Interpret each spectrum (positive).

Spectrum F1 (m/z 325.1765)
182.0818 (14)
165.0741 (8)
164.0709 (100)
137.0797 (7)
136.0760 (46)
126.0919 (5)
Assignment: The ion is C16H25N2O5+. Another ion of the same compound would help confirm this. Confidence 0.91. Retention 206 s.
Peak assignments: 126.0919 C7H12NO+; 136.0760 C8H10NO+; 164.0709 C9H10NO2+; 182.0818 C9H12NO3+

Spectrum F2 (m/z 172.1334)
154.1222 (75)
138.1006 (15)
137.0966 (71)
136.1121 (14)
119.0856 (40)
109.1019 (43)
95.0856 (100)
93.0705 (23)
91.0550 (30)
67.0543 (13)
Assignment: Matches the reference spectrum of gabapentin. Formula C9H17NO2, ion [M+H]+, structure NCC1(CC(=O)O)CCCCC1. Compound class: Organic acids and derivatives > Carboxylic acids and derivatives. Retention 56 s.
Peak assignments: 91.0550 C7H7+; 93.0705 C7H9+; 95.0856 C7H11+; 109.1019 C8H13+; 119.0856 C9H11+; 136.1121 C9H14N+; 137.0966 C9H13O+; 154.1222 C9H16NO+

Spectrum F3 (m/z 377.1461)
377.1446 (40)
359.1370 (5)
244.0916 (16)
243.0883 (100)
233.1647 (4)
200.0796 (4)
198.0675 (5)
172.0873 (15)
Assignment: Tentative: Riboflavin (C17H20N4O6, [M+H]+), Cc1cc2nc3c(=O)[nH]c(=O)nc-3n(CC(O)C(O)C(O)CO)c2cc1C, or a close isomer. Class: Pteridines and derivatives. Retention 166 s.
Peak assignments: 172.0873 C10H10N3+; 198.0675 C11H8N3O+; 243.0883 C12H11N4O2+; 359.1370 C17H19N4O5+; 377.1446 C17H21N4O6+ precursor

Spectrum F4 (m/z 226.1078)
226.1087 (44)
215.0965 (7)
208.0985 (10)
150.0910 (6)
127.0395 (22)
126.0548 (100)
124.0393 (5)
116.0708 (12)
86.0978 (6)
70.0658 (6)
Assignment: Ion C11H16NO4+, likely [M+H]+ of C11H15NO4; structure open. Confidence 0.91. Retention 43 s.
Peak assignments: 70.0658 C4H8N+; 116.0708 C5H10NO2+; 124.0393 C6H6NO2+; 126.0548 C6H8NO2+; 127.0395 C6H7O3+; 150.0910 C9H12NO+; 226.1087 C11H16NO4+ precursor
Possible structures for C11H15NO4 [M+H]+ (probability): 22% 5-(3-hydroxy-2-methyl-4-oxo-1-pyridinyl)pentanoic acid, Cc1c(O)c(=O)ccn1CCCCC(=O)O; 78% not listed

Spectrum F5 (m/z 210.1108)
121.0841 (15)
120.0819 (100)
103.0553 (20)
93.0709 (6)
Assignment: No confident match or formula. Retention 171 s.

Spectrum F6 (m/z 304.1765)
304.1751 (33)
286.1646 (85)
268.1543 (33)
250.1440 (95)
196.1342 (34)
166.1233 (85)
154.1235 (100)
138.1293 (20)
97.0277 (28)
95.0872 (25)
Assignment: Ion C14H26NO6+, likely [M+H]+ of C14H25NO6; structure open. Confidence 0.97. Retention 76 s.
Peak assignments: 97.0277 C5H5O2+; 154.1235 C9H16NO+; 166.1233 C10H16NO+; 196.1342 C11H18NO2+; 250.1440 C14H20NO3+; 268.1543 C14H22NO4+; 286.1646 C14H24NO5+; 304.1751 C14H26NO6+ precursor
Possible structures for C14H25NO6 [M+H]+ (probability): 14% O=C(O)CC1(CNCC2(O)OCC(O)C2O)CCCCC1 (in silico); 3% CC(C)CC1CC(=O)N(CC2(O)OCC(O)C(O)C2O)C1; 83% not listed

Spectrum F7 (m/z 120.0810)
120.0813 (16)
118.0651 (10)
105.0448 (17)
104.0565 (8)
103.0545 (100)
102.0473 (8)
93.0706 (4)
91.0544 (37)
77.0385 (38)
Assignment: The ion is C8H10N+. Confidence 1.00. Retention 28 s.
Peak assignments: 77.0385 C6H5+; 91.0544 C7H7+; 93.0706 C7H9+; 103.0545 C8H7+; 120.0813 C8H10N+ precursor

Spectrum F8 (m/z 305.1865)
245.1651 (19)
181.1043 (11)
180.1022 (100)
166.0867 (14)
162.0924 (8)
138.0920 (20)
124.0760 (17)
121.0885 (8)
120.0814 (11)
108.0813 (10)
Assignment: The ion is C17H25N2O3+. Confidence 0.98. Retention 217 s.
Peak assignments: 108.0813 C7H10N+; 120.0814 C8H10N+; 124.0760 C7H10NO+; 138.0920 C8H12NO+; 162.0924 C10H12NO+; 166.0867 C9H12NO2+; 180.1022 C10H14NO2+; 245.1651 C15H21N2O+

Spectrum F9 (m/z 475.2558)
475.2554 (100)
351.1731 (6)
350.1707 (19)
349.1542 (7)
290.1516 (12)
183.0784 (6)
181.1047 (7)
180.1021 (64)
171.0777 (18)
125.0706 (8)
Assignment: Unknown. Retention 213 s.

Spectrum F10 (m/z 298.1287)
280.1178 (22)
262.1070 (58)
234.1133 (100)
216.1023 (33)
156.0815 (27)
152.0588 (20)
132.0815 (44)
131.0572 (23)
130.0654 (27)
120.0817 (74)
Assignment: Ion C14H20NO6+, likely [M+H]+ of C14H19NO6; structure open. Class: Carboxylic acids and derivatives. Confidence 0.98. Retention 30 s.
Peak assignments: 120.0817 C8H10N+; 130.0654 C9H8N+; 132.0815 C9H10N+; 156.0815 C11H10N+; 216.1023 C13H14NO2+; 234.1133 C13H16NO3+; 262.1070 C14H16NO4+; 280.1178 C14H18NO5+
Possible structures for C14H19NO6 [M+H]+ (probability): 28% O=C(O)C(Cc1ccccc1)NCC1(O)OCC(O)C1O; 5% O=CC(NC(Cc1ccccc1)C(=O)O)C(O)C(O)CO (in silico); 3% O=C(O)C(Cc1ccccc1)N=CC(O)C(O)C(O)CO (in silico); 64% not listed

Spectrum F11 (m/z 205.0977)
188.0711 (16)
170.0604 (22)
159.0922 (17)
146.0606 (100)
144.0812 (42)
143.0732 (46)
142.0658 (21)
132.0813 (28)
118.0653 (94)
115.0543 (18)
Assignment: Level 2: Tryptophan | C11H12N2O2 | [M+H]+ | c1cccc2c(CC(N)C(=O)O)c[nH]c12. (Organoheterocyclic compounds / Indoles and derivatives). Retention 48 s.
Peak assignments: 115.0543 C9H7+; 118.0653 C8H8N+ (piece *c1c[nH]c2ccccc12); 132.0813 C9H10N+ (piece *Cc1c[nH]c2ccccc12); 142.0658 C10H8N+; 143.0732 C10H9N+•; 144.0812 C10H10N+; 146.0606 C9H8NO+; 159.0922 C10H11N2+ tryptophan immonium; 170.0604 C11H8NO+; 188.0711 C11H10NO2+

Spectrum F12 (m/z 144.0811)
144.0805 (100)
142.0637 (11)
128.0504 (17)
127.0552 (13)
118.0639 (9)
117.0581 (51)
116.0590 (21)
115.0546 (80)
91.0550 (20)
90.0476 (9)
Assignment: The ion is C10H10N+. Class: Indoles and derivatives. Confidence 1.00. Retention 64 s.
Peak assignments: 90.0476 C7H6+•; 91.0550 C7H7+; 115.0546 C9H7+; 117.0581 C8H7N+•; 127.0552 C10H7+; 128.0504 C9H6N+; 144.0805 C10H10N+ precursor

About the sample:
Sample origin: Homo sapiens
Acquired on: maXis
Preparation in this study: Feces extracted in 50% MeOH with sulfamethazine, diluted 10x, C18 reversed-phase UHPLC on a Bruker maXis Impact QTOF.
Method: C18 RP-UHPLC, Bruker maXis Impact
Treatment: no buffer
Clinical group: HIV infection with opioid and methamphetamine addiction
Extract: 50% methanol
Material: feces
Title: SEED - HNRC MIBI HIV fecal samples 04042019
